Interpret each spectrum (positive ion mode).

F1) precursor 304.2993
[85.065 1] [91.054 39] [C7H7+] [212.237 24] [C14H30N+] [251.179 1] [304.299 100] [C21H38N+ (precursor)]
Annotation: The ion is C21H38N+. Likely class: Benzene and substituted derivatives. Observed at 310 s.

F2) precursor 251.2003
[81.070 100] [C6H9+] [93.070 28] [C7H9+] [95.086 91] [C7H11+] [107.086 22] [C8H11+] [109.101 59] [C8H13+] [121.101 27] [C9H13+] [123.117 26] [C9H15+] [135.117 23] [C10H15+]
[195.102 76] [251.201 57] [C16H27O2+ (precursor)]
Annotation: The ion is C16H27O2+. Observed at 293 s.

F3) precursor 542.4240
[85.101 32] [C6H13+] [86.060 9] [89.060 100] [C4H9O2+] [117.091 7] [C6H13O2+] [133.086 69] [C6H13O3+] [177.112 24] [C8H17O4+] [243.232 7] [C15H31O2+] [327.289 9]
[371.228 9] [C16H35O9+] [525.400 18] [C27H57O9+]
Annotation: The ion is C27H60NO9+. Likely class: Organooxygen compounds. Observed at 315 s.

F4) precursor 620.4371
[87.044 18] [C4H7O2+] [89.060 100] [C4H9O2+] [121.065 24] [C8H9O+] [133.086 75] [C6H13O3+] [165.091 18] [C10H13O2+] [177.112 24] [C8H17O4+] [233.190 32] [C16H25O+] [277.216 46] [C18H29O2+]
[603.411 25] [C32H59O10+] [620.437 15] [C32H62NO10+ (precursor)]
Annotation: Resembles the [M+NH4]+ spectrum of Nonoxynol-9 (CCCCCCCCCc1ccc(OCCOCCOCCOCCOCCOCCOCCOCCOCCO)cc1, m/z 634.4525); the precursor differs by -CH2. Ion C32H62NO10+, neutral C32H58O10. Reads as one CH2 fewer (demethylated form or lower homolog). The link is tentative. Observed at 314 s.

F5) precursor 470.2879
[75.044 13] [C3H7O2+] [83.086 7] [C6H11+] [97.101 7] [C7H13+] [98.984 4] [H4O4P+] [111.117 4] [117.055 9] [C5H9O3+] [155.010 13] [C3H8O5P+] [173.021 3]
[197.021 5] [C5H10O6P+] [329.269 100] [C19H37O4+]
Annotation: The ion is C21H45NO8P+. Likely class: Glycerophospholipids. Observed at 290 s.

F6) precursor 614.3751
[81.034 9] [C5H5O+] [85.029 46] [C4H5O2+] [97.028 100] [C5H5O2+] [99.044 15] [C5H7O2+] [109.028 56] [C6H5O2+] [127.039 84] [C6H7O3+] [145.050 44] [C6H9O4+] [227.237 18] [C15H31O+]
[399.274 8] [417.285 18] [C22H41O7+]
Annotation: Likely formula C28H52O13 ([M+NH4]+, ion C28H56NO13+). Observed at 297 s.

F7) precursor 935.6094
[83.086 2] [95.086 3] [109.101 2] [155.010 5] [C3H8O5P+] [216.063 2] [296.294 8] [C19H38NO+] [327.289 100] [C20H39O3+] [407.256 6]
[450.298 22] [468.309 31]
Annotation: The ion is C44H93N2O14P2+. Likely class: Glycerophospholipids. Observed at 313 s.

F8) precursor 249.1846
[118.078 10] [C9H10+•] [133.101 7] [C10H13+] [147.117 5] [C11H15+] [150.068 30] [C9H10O2+•] [160.125 16] [C12H16+•] [161.096 76] [C11H13O+] [176.120 11] [C12H16O+•] [193.122 5] [C12H17O2+]
[203.180 5] [C15H23+] [249.185 100] [C16H25O2+ (precursor)]
Annotation: Ion formula probably C16H25O2+. Observed at 312 s.

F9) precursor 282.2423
[81.070 52] [C6H9+] [83.086 12] [C6H11+] [93.070 11] [C7H9+] [95.086 60] [C7H11+] [109.101 36] [C8H13+] [121.101 14] [C9H13+] [123.117 20] [C9H15+] [135.117 13] [C10H15+]
[265.216 100] [C17H29O2+] [282.243 17] [C17H32NO2+ (precursor)]
Annotation: The ion is C17H32NO2+. Observed at 304 s.

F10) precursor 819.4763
[146.982 18] [203.044 4] [221.055 7] [C6H15NaO5P+] [321.143 21] [C12H27NaO6P+] [421.233 100]
Annotation: The ion is C36H78NaO14P2+. Likely class: Organic phosphoric acids and derivatives. Observed at 318 s.

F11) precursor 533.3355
[98.984 100] [H4O4P+] [116.995 1] [155.047 17] [C4H12O4P+] [211.109 14] [C8H20O4P+] [267.172 9] [C12H28O4P+] [447.347 1]
Annotation: The ion is C24H55O8P2+. Likely class: Organic phosphoric acids and derivatives. Observed at 310 s.
Possible structures for C12H27O4P [2M+H]+ (probability): Tributyl phosphate, CCCCOP(=O)(OCCCC)OCCCC: 30% | Triisobutyl phosphate, CC(C)COP(=O)(OCC(C)C)OCC(C)C: 9% | other: 61%

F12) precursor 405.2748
[135.104 11] [C9H13N+•] [178.123 10] [C11H16NO+] [200.164 18] [C11H22NO2+] [205.170 32] [C13H21N2+] [206.118 79] [C12H16NO2+] [250.180 48] [C15H24NO2+] [252.196 19] [C15H26NO2+] [305.222 100] [C18H29N2O2+]
[334.261 61] [C20H34N2O2+•] [405.274 29] [C23H37N2O4+ (precursor)]
Annotation: The ion is C23H37N2O4+. Observed at 300 s.

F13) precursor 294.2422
[93.070 15] [C7H9+] [107.086 23] [C8H11+] [121.101 29] [C9H13+] [136.112 15] [C9H14N+] [150.128 23] [C10H16N+] [163.148 76] [C12H19+] [164.143 16] [C11H18N+] [179.167 60]
[248.237 13] [C17H30N+] [294.242 100] [C18H32NO2+ (precursor)]
Annotation: Likely formula C18H31NO2 ([M+H]+, ion C18H32NO2+). Likely class: Carboxylic acids and derivatives. Observed at 304 s.

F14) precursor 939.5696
[75.044 5] [C3H7O2+] [98.984 9] [H4O4P+] [117.055 5] [C5H9O3+] [155.011 63] [C3H8O5P+] [173.022 4] [216.064 5] [C5H15NO6P+] [329.269 82] [C19H37O4+] [409.235 35]
[452.277 63] [470.288 100]
Annotation: The ion is C42H89N2O16P2+. Likely class: Glycerophospholipids. Observed at 293 s.

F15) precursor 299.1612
[81.070 2] [83.086 32] [C6H11+] [95.086 2] [98.984 16] [H4O4P+] [101.096 49] [C6H13O+] [125.000 6] [143.010 16] [C2H8O5P+] [199.073 100] [C6H16O5P+]
[243.099 2] [C8H20O6P+] [299.162 37] [C12H28O6P+ (precursor)]
Annotation: [M+H]+ of C12H27O6P. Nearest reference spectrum Bis(2-butoxyethyl) hydrogen phosphate, CCCCOCCOP(=O)(O)OCCOCCCC; the fit is partial, so an isomer is as likely. Observed at 318 s.

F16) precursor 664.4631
[87.044 21] [C4H7O2+] [89.060 100] [C4H9O2+] [121.065 21] [C8H9O+] [133.086 73] [C6H13O3+] [147.081 15] [C10H11O+] [165.091 15] [C10H13O2+] [177.112 22] [C8H17O4+] [233.190 31]
[277.216 44] [C18H29O2+] [647.437 18] [C34H63O11+]
Annotation: Level 3: related to the [M+NH4]+ ion of Nonoxynol-9, CCCCCCCCCc1ccc(OCCOCCOCCOCCOCCOCCOCCOCCOCCO)cc1, with +CH2O (+30.0106 Da). Ion C34H66NO11+, neutral C34H62O11. The formula is firmer than the structure. Observed at 313 s.

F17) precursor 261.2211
[95.086 21] [C7H11+] [107.086 16] [C8H11+] [109.101 17] [C8H13+] [121.101 15] [C9H13+] [173.133 22] [C13H17+] [177.164 27] [C13H21+] [187.148 26] [C14H19+] [203.180 36] [C15H23+]
[243.211 74] [C18H27+] [261.221 100] [C18H29O+ (precursor)]
Annotation: The ion is C18H29O+. Observed at 302 s.

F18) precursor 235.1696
[81.070 2] [C6H9+] [95.086 1] [C7H11+] [109.101 1] [C8H13+] [167.086 12] [179.107 21] [C11H15O2+] [193.102 2] [207.117 1] [217.195 2]
[220.125 2] [235.169 100] [C15H23O2+ (precursor)]
Annotation: Likely formula C15H22O2 ([M+H]+, ion C15H23O2+). Observed at 314 s.
Possible structures for C15H22O2 [M+H]+ (probability): heptyl 2-methylbenzoate, CCCCCCCOC(=O)c1ccccc1C: 33% | other: 67%

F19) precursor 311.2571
[81.070 16] [C6H9+] [83.086 14] [C6H11+] [93.070 8] [C7H9+] [95.086 16] [C7H11+] [97.101 10] [C7H13+] [109.101 8] [C8H13+] [121.101 11] [C9H13+] [135.117 9] [C10H15+]
[293.211 6] [311.257 100] [C19H35O3+ (precursor)]
Annotation: The ion is C19H35O3+. Observed at 299 s.

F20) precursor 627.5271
[115.087 100] [C5H11N2O+] [116.071 12] [C5H10NO2+] [319.274 4] [C20H35N2O+] [323.269 9] [C19H35N2O2+] [337.285 17] [C20H37N2O2+] [338.269 6] [C20H36NO3+] [341.280 5] [C19H37N2O3+] [351.301 4]
[355.296 9] [C20H39N2O3+] [627.530 29] [C36H71N2O6+ (precursor)]
Annotation: Likely formula C36H70N2O6 ([M+H]+, ion C36H71N2O6+). Likely class: Carboxylic acids and derivatives. Observed at 314 s.

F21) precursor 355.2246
[83.086 26] [C6H11+] [95.086 10] [C7H11+] [98.984 25] [H4O4P+] [101.096 30] [C6H13O+] [109.101 8] [C8H13+] [143.011 17] [C2H8O5P+] [199.073 100] [C6H16O5P+] [255.136 26] [C10H24O5P+]
[299.161 13] [C12H28O6P+] [355.225 9] [C16H36O6P+ (precursor)]
Annotation: The ion is C16H36O6P+. Likely class: Organic phosphoric acids and derivatives. Observed at 315 s.

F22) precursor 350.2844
[91.054 35] [C7H7+] [119.086 8] [C9H11+] [148.112 1] [149.120 1] [162.128 1] [176.143 1] [232.206 42] [C16H26N+] [350.284 100] [C25H36N+ (precursor)]
Annotation: The ion is C25H36N+. Observed at 302 s.

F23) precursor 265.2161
[81.070 80] [C6H9+] [83.086 20] [C6H11+] [93.070 23] [C7H9+] [95.086 100] [C7H11+] [107.086 19] [C8H11+] [109.101 53] [C8H13+] [121.101 24] [C9H13+] [123.117 24] [C9H15+]
[135.117 18] [C10H15+] [265.215 52] [C17H29O2+ (precursor)]
Annotation: The ion is C17H29O2+. Likely class: Fatty Acyls. Observed at 305 s.

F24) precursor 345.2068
[157.065 2] [157.101 2] [171.081 8] [C12H11O+] [203.107 100] [C13H15O2+] [215.107 4] [227.143 8] [C16H19O+] [229.122 2] [267.174 3]
[285.184 12] [C19H25O2+] [345.206 35] [C21H29O4+ (precursor)]
Annotation: Likely formula C21H28O4 ([M+H]+, ion C21H29O4+). Likely class: Prenol lipids. Observed at 284 s.
Possible structures for C21H28O4 [M+H]+ (probability): Methyl 15-hydroxy-7-oxodehydroabietate, COC(=O)C1(C)CCCC2(C)c3ccc(C(C)(C)O)cc3C(=O)CC12: 38% | COC(=O)C1(C)CCCC2(C)c3cc(OC)c(C(C)=O)cc3CCC12: 27% | COC(=O)C1(C)CCCC2(C)c3cc(O)c(C(C)C)cc3C(=O)CC12: 5% | other: 30%

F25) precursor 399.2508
[83.086 25] [C6H11+] [98.984 18] [H4O4P+] [101.096 34] [C6H13O+ (piece *CCOCCCC)] [125.000 6] [C2H6O4P+] [143.011 17] [C2H8O5P+] [199.073 100] [C6H16O5P+] [225.089 2] [C8H18O5P+] [243.099 3] [C8H20O6P+]
[299.161 41] [C12H28O6P+ (piece *OP(=O)(OCCOCCCC)OCCOCCCC)] [399.251 6] [C18H40O7P+ (precursor)]
Annotation: Level 2: Tri(butoxyethyl)phosphate | C18H39O7P | [M+H]+ | C(CC)COCCOP(=O)(OCCOCCCC)OCCOCCCC Regioisomers cannot be ruled out by MS2. Observed at 317 s.

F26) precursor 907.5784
[81.070 2] [95.086 2] [155.010 4] [C3H8O5P+] [198.053 1] [216.063 2] [282.279 7] [C18H36NO+] [313.273 100] [C19H37O3+] [393.240 6]
[436.283 24] [454.293 34]
Annotation: The ion is C42H89N2O14P2+. Likely class: Glycerophospholipids. Observed at 307 s.

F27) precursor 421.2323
[120.966 1] [141.089 2] [C6H14NaO2+] [146.982 32] [C2H5NaO4P+] [203.044 6] [C6H13NaO4P+] [221.055 11] [C6H15NaO5P+] [321.144 30] [C12H27NaO6P+] [421.233 100] [C18H39NaO7P+ (precursor)]
Annotation: The ion is C18H39NaO7P+. Likely class: Organic phosphoric acids and derivatives. Observed at 317 s.

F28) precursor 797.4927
[83.086 18] [C6H11+] [98.984 9] [H4O4P+] [101.096 31] [C6H13O+] [125.000 4] [C2H6O4P+] [143.010 12] [C2H8O5P+] [199.073 100] [C6H16O5P+] [225.089 3] [243.099 3]
[299.161 90] [C12H28O6P+] [399.251 58]
Annotation: The ion is C36H79O14P2+. Likely class: Organic phosphoric acids and derivatives. Observed at 318 s.

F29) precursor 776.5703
[85.101 25] [C6H13+] [87.044 14] [C4H7O2+] [89.060 100] [C4H9O2+] [97.101 6] [C7H13+] [111.117 5] [C8H15+] [117.091 11] [C6H13O2+] [133.086 67] [C6H13O3+] [177.112 22] [C8H17O4+]
[221.139 5] [C10H21O5+] [776.561 6]
Annotation: Likely formula C38H78O14 ([M+NH4]+, ion C38H82NO14+). Observed at 317 s.
Possible structures for C38H78O14 [M+NH4]+ (probability): CCCCCCCCCCCCOCCOCCOCCOCCOCCOCCOCCOCCOCCOCCOCCOCCOCCO: 30% | other: 70%

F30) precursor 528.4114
[83.086 8] [C6H11+] [85.101 41] [C6H13+] [89.060 100] [C4H9O2+] [117.091 7] [C6H13O2+] [133.086 72] [C6H13O3+] [177.112 25] [C8H17O4+] [229.216 8] [C14H29O2+] [371.228 9] [C16H35O9+]
[511.384 22] [C26H55O9+] [528.406 8] [C26H58NO9+ (precursor)]
Annotation: Likely formula C26H54O9 ([M+NH4]+, ion C26H58NO9+). Likely class: Organooxygen compounds. Observed at 306 s.
Possible structures for C26H54O9 [M+NH4]+ (probability): CCCCCCCCCCOCCOCCOCCOCCOCCOCCOCCOCCO: 46% | CC(C)CCCCCCCOCCOCCOCCOCCOCCOCCOCCOCCO: 5% | other: 49%

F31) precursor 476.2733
[120.966 12] [126.055 4] [145.998 3] [C2H6NNaO3P+] [176.992 3] [C3H7NaO5P+] [195.003 9] [C3H9NaO6P+] [313.273 31] [C19H37O3+] [353.266 4] [C19H38NaO4+] [415.222 24] [C19H37NaO6P+]
[433.233 100] [C19H39NaO7P+] [476.275 24] [C21H44NNaO7P+ (precursor)]
Annotation: [M+Na]+ of LPE 16:0, C21H44NO7P; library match, given at the level the spectrum supports. Compound class: lysophosphatidylethanolamine. Observed at 307 s.

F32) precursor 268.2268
[81.070 48] [C6H9+] [93.070 12] [C7H9+] [95.086 48] [C7H11+] [109.101 34] [C8H13+] [121.101 17] [C9H13+] [123.117 20] [C9H15+] [135.117 16] [C10H15+] [149.133 14] [C11H17+]
[251.200 100] [C16H27O2+] [268.228 19] [C16H30NO2+ (precursor)]
Annotation: The ion is C16H30NO2+. Observed at 293 s.

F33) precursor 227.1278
[83.086 100] [C6H11+] [93.070 12] [C7H9+] [95.086 17] [C7H11+] [109.101 17] [C8H13+] [121.101 11] [C9H13+] [135.117 23] [C10H15+] [149.133 22] [C11H17+] [151.148 14]
[186.185 81] [191.179 13]
Annotation: Likely formula C12H18O4 ([M+H]+, ion C12H19O4+). Observed at 290 s.
Possible structures for C12H18O4 [M+H]+ (probability): 1,6-Bis(acryloyloxy)hexane, C=CC(=O)OCCCCCCOC(=O)C=C: 10% | other: 90%

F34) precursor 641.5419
[97.076 2] [115.087 100] [C5H11N2O+] [116.071 13] [C5H10NO2+] [133.097 3] [159.077 3] [333.290 7] [C21H37N2O+] [351.301 24] [C21H39N2O2+] [352.285 9] [C21H38NO3+]
[369.311 13] [C21H41N2O3+] [641.547 28] [C37H73N2O6+ (precursor)]
Annotation: Likely formula C37H72N2O6 ([M+H]+, ion C37H73N2O6+). Observed at 318 s.
Possible structures for C37H72N2O6 [M+H]+ (probability): CCCCCCCCCCCCCC(O)CC(=O)OC(CCCCCCCCCCCCC)CC(=O)NC(CCCN)C(=O)O (in silico): 12% | CC(C)CCCCCCCCCCC(O)CC(=O)OC(CCCCCCCCCCC(C)C)CC(=O)NC(CCCN)C(=O)O (in silico): 5% | other: 83%

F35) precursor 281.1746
[113.060 1] [155.070 1] [167.070 87] [C9H11O3+] [209.117 100] [C12H17O3+] [281.175 12] [C16H25O4+ (precursor)]
Annotation: The ion is C16H25O4+. Observed at 284 s.

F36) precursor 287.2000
[85.065 2] [131.086 4] [C10H11+] [171.081 39] [C12H11O+] [187.112 2] [209.133 3] [C16H17+] [213.128 64] [C15H17O+] [226.135 5] [227.143 58] [C16H19O+]
[269.190 29] [C19H25O+] [287.200 100] [C19H27O2+ (precursor)]
Annotation: The ion is C19H27O2+. Likely class: Prenol lipids. Observed at 297 s.

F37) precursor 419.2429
[121.101 13] [C9H13+] [193.122 8] [C12H17O2+] [273.148 9] [C17H21O3+] [281.226 15] [C21H29+] [309.221 24] [C22H29O+] [327.232 62] [C22H31O2+] [337.216 10] [C23H29O2+] [355.227 100] [C23H31O3+]
[373.238 43] [C23H33O4+] [401.233 41] [C24H33O5+]
Annotation: The ion is C24H35O6+. Observed at 284 s.

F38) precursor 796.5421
[87.044 32] [C4H7O2+] [89.060 100] [C4H9O2+] [121.065 17] [C8H9O+] [131.070 11] [C6H11O3+] [133.086 69] [C6H13O3+] [147.080 14] [C10H11O+] [177.112 21] [C8H17O4+] [233.190 29] [C16H25O+]
[277.216 33] [C18H29O2+] [796.543 11] [C40H78NO14+ (precursor)]
Annotation: Likely formula C40H74O14 ([M+NH4]+, ion C40H78NO14+). Likely class: Benzene and substituted derivatives. Observed at 312 s.
Possible structures for C40H74O14 [M+NH4]+ (probability): Triton X-100.13, CC(C)(C)CC(C)(C)c1ccc(OCCOCCOCCOCCOCCOCCOCCOCCOCCOCCOCCOCCOCCO)cc1: 48% | CCCCCCCCc1ccc(OCCOCCOCCOCCOCCOCCOCCOCCOCCOCCOCCOCCOCCO)cc1: 15% | other: 37%

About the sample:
Organism: Amycolatopsis
MS platform: Q-Exactive
Preparation in this study: Cell culture extracts analysed by LC-MS/MS on a Q-Exactive instrument.
Study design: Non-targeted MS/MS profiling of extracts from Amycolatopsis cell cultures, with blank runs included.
Method: Q-Exactive LC-MS/MS
Material: cell culture extract
Data set: Amycolatopsis Extracts
